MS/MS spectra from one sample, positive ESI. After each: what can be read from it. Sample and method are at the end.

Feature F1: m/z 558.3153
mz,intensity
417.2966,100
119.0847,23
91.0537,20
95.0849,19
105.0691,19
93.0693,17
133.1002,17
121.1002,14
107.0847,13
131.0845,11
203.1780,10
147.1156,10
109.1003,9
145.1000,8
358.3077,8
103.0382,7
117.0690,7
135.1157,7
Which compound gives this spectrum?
Ion formula C28H49NO8P+; adduct and structure open. Likely class: Glycerophospholipids. It comes off at 1117 s.
Annotated peaks: 417.2966: C26H41O4+; 358.3077: C24H40NO+; 203.1780: C15H23+; 147.1156: C11H15+; 145.1000: C11H13+; 135.1157: C10H15+; 133.1002: C10H13+; 131.0845: C10H11+; 121.1002: C9H13+; 119.0847: C9H11+; 117.0690: C9H9+; 109.1003: C8H13+; 107.0847: C8H11+; 105.0691: C8H9+; 103.0382: C4H7O3+; 95.0849: C7H11+; 93.0693: C7H9+; 91.0537: C7H7+

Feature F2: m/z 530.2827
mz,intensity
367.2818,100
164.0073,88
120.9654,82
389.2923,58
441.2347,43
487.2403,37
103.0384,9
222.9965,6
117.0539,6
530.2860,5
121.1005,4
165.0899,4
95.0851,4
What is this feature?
C24H46NNaO8P+; most likely C24H46NO8P as [M+Na]+. No structure assigned. Likely class: Glycerophospholipids. It comes off at 1130 s.
Annotated peaks: 530.2860: C24H46NNaO8P+ precursor; 487.2403: C22H41NaO8P+ loss of C2H5N; 367.2818: C22H39O4+; 222.9965: C4H9NaO7P+; 165.0899: C10H13O2+; 164.0073: C2H8NNaO4P+; 121.1005: C9H13+; 117.0539: C5H9O3+; 103.0384: C4H7O3+; 95.0851: C7H11+
Chance of each structure for C24H46NO8P [M+Na]+: CCCCCCCCC=CCCCCCCCC(=O)OCC(COP(=O)(O)OCCN)OC=O (in silico) (0.07); CCCCCCCCC=CCCCCCCCC(=O)OC(COC=O)COP(=O)(O)OCCN (in silico) (0.05); not listed (0.88)

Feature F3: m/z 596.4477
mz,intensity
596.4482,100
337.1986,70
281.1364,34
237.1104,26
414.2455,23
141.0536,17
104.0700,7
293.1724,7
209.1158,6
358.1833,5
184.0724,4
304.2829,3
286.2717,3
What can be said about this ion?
Level 4: C34H61NO7 | [M+H]+. It comes off at 1212 s.
Annotated peaks: 596.4482: C34H62NO7+ precursor; 414.2455: C21H36NO7+; 358.1833: C17H28NO7+; 337.1986: C19H29O5+; 304.2829: C17H38NO3+; 293.1724: C17H25O4+; 286.2717: C17H36NO2+; 281.1364: C15H21O5+; 237.1104: C13H17O4+; 209.1158: C12H17O3+; 141.0536: C7H9O3+; 104.0700: C4H10NO2+

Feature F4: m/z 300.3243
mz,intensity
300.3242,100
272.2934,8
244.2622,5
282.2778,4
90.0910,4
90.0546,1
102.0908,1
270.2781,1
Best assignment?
Ion formula C19H42NO+; adduct and structure open. It comes off at 1217 s.
Annotated peaks: 300.3242: C19H42NO+ precursor; 272.2934: C17H38NO+ loss of C2H4; 270.2781: C17H36NO+ loss of C2H6; 244.2622: C15H34NO+ loss of C4H8; 102.0908: C5H12NO+; 90.0910: C4H12NO+

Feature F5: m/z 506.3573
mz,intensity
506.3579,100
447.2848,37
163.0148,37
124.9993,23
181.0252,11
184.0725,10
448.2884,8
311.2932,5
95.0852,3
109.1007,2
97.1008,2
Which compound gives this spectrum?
Lipid LPC O-18:2 (C26H52NO6P, [M+H]+), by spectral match. Double-bond position and branching are not determined. Belongs to ether lysophosphatidylcholine. It comes off at 1284 s.
Annotated peaks: 506.3579: C26H53NO6P+ precursor; 447.2848: C23H44O6P+ loss of C3H9N; 184.0725: C5H15NO4P+; 181.0252: C5H10O5P+; 163.0148: C5H8O4P+; 124.9993: C2H6O4P+

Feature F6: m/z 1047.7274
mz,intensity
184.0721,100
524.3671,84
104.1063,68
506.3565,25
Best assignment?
Ion formula C52H109N2O14P2+; adduct and structure open. Likely class: Glycerophospholipids. It comes off at 1286 s.
Annotated peaks: 506.3565: C26H53NO6P+; 184.0721: C5H15NO4P+; 104.1063: C5H14NO+

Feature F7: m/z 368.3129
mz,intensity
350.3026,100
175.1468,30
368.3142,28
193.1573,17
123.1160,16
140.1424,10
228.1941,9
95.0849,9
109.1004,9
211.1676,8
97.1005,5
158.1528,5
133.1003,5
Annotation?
Ion formula C22H42NO3+; adduct and structure open. It comes off at 1379 s.
Annotated peaks: 368.3142: C22H42NO3+ precursor; 350.3026: C22H40NO2+ loss of H2O; 228.1941: C13H26NO2+; 211.1676: C13H23O2+; 193.1573: C13H21O+; 175.1468: C13H19+; 158.1528: C9H20NO+; 140.1424: C9H18N+; 133.1003: C10H13+; 123.1160: C9H15+; 109.1004: C8H13+; 97.1005: C7H13+; 95.0849: C7H11+

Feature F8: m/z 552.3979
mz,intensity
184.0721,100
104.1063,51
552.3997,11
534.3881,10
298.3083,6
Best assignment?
LPC 20:0, C28H58NO7P, [M+H]+; lysophosphatidylcholine by its class-specific fragments. The spectrum gives chain length, not branching or attachment site. It comes off at 1506 s.
Annotated peaks: 552.3997: C28H59NO7P+ precursor; 534.3881: C28H57NO6P+ loss of H2O; 298.3083: C19H40NO+; 184.0721: C5H15NO4P+; 104.1063: C5H14NO+

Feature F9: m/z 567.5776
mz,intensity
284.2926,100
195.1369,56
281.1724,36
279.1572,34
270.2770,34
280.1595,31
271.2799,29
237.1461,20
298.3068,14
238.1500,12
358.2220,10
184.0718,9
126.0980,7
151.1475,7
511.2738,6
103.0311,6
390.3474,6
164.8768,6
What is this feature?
Ion formula C36H75N2O2+; adduct and structure open. It comes off at 1527 s.
Annotated peaks: 284.2926: C18H38NO+; 270.2770: C17H36NO+; 195.1369: C12H19O2+; 151.1475: C11H19+

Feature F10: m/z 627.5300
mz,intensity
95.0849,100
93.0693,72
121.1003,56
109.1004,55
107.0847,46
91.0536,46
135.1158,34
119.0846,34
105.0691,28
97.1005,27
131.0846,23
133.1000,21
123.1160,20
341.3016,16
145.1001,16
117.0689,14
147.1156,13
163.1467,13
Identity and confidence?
C41H71O4+; most likely C41H72O5 as [M+H-H2O]+. No structure assigned. Likely class: Glycerolipids. It comes off at 1536 s.
Annotated peaks: 341.3016: C21H41O3+; 163.1467: C12H19+; 147.1156: C11H15+; 145.1001: C11H13+; 135.1158: C10H15+; 133.1000: C10H13+; 131.0846: C10H11+; 123.1160: C9H15+; 121.1003: C9H13+; 119.0846: C9H11+; 117.0689: C9H9+; 109.1004: C8H13+; 107.0847: C8H11+; 105.0691: C8H9+; 97.1005: C7H13+; 95.0849: C7H11+; 93.0693: C7H9+; 91.0536: C7H7+

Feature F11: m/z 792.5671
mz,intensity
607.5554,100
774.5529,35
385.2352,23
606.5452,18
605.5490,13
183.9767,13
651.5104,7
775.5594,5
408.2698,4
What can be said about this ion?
Ion formula C42H83NO10P+; adduct and structure open. Likely class: Glycerophospholipids. It comes off at 1538 s.
Annotated peaks: 605.5490: C39H73O4+; 385.2352: C24H33O4+

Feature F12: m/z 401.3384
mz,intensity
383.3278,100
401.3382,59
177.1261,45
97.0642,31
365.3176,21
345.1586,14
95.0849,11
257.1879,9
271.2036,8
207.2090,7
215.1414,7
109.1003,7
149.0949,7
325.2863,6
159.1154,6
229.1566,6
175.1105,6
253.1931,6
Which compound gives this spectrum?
Tentative: 7-alpha-hydroxy-4-cholesten-3-one (C27H44O2, [M+H]+), CC(C)CCCC(C)C1CCC2C3C(O)CC4=CC(=O)CCC4(C)C3CCC12C, or a close isomer. Ambiguous: 7alpha-Hydroxy-4-cholesten-3-one (CC(C)CCCC(C)C1CCC2C3C(O)C=C4CC(=O)CCC4(C)C3CCC12C) fits too. Compound class: Steroids and steroid derivatives. It comes off at 1544 s.
Annotated peaks: 401.3382: C27H45O2+ precursor; 383.3278: C27H43O+ loss of H2O; 365.3176: C27H41+ loss of 2 H2O; 325.2863: C24H37+ loss of C3H8O2; 271.2036: C19H27O+; 257.1879: C18H25O+; 229.1566: C16H21O+; 207.2090: C15H27+; 177.1261: C12H17O+; 175.1105: C12H15O+; 149.0949: C10H13O+; 109.1003: C8H13+; 97.0642: C6H9O+; 95.0849: C7H11+

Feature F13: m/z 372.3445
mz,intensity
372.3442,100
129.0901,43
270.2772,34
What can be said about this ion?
Ion formula probably C22H46NO3+. It comes off at 1549 s.
Annotated peaks: 372.3442: C22H46NO3+ precursor; 270.2772: C17H36NO+; 129.0901: C7H13O2+

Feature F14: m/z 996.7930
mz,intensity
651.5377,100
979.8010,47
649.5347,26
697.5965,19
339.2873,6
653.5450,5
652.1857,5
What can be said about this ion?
Ion formula C65H106NO6+; adduct and structure open. Likely class: Glycerolipids. It comes off at 3917 s.
Annotated peaks: 697.5965: C45H79NO4+•; 651.5377: C39H73NO6+•; 649.5347: C40H73O6+; 339.2873: C21H39O3+

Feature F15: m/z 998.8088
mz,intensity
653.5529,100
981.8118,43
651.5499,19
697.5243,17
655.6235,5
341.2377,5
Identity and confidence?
Ion formula C65H108NO6+; adduct and structure open. Likely class: Glycerolipids. It comes off at 4008 s.
Annotated peaks: 981.8118: C65H107NO5+•; 697.5243: C43H71NO6+•; 651.5499: C40H75O6+

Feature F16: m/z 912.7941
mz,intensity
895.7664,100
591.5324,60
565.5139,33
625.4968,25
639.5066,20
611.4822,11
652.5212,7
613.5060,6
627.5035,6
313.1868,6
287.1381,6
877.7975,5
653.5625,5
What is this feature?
Ion formula probably C58H106NO6+. It comes off at 4094 s.
Annotated peaks: 895.7664: C58H103O6+ loss of NH3; 591.5324: C38H71O4+; 565.5139: C36H69O4+

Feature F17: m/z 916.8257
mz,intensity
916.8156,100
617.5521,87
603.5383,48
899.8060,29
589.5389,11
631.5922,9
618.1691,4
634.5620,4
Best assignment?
Ion formula C58H110NO6+; adduct and structure open. Likely class: Glycerolipids. It comes off at 4165 s.

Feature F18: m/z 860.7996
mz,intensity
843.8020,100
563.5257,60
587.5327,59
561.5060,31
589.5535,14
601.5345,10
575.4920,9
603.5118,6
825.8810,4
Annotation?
Ion formula C55H106NO5+; adduct and structure open. It comes off at 4201 s.
Annotated peaks: 843.8020: C55H105NO4+•; 589.5535: C39H73O3+; 561.5060: C36H67NO3+•

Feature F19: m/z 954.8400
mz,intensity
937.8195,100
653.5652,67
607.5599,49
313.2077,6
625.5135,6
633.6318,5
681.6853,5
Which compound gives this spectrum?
C61H112NO6+; most likely C61H108O6 as [M+NH4]+. No structure assigned. Likely class: Glycerolipids. It comes off at 4232 s.
Annotated peaks: 937.8195: C61H109O6+ loss of NH3; 681.6853: C48H89O+; 653.5652: C40H77O6+; 633.6318: C46H81+; 625.5135: C41H69O4+; 607.5599: C39H75O4+

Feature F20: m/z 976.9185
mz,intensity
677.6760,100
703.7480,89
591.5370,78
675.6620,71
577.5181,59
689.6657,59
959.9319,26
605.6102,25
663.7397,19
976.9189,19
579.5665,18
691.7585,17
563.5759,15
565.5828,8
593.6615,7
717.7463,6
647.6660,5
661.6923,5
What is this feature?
Ion formula C62H122NO6+; adduct and structure open. Likely class: Glycerolipids. It comes off at 4479 s.
Annotated peaks: 976.9189: C62H122NO6+ precursor; 717.7463: C49H97O2+; 677.6760: C45H89O3+; 675.6620: C45H87O3+; 647.6660: C44H87O2+; 579.5665: C38H75O3+; 577.5181: C37H69O4+

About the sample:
Organism or sample type: Homo sapiens
Instrument: LTQ Orbitrap Velos
Preparation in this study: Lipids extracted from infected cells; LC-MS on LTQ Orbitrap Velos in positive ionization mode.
Sample: method: lipidomics, positive ionization, LTQ Orbitrap Velos; material: cells; treatment: mock infection; time: 0 h post-infection; strain: 2B4; dose: MOI 5
Study: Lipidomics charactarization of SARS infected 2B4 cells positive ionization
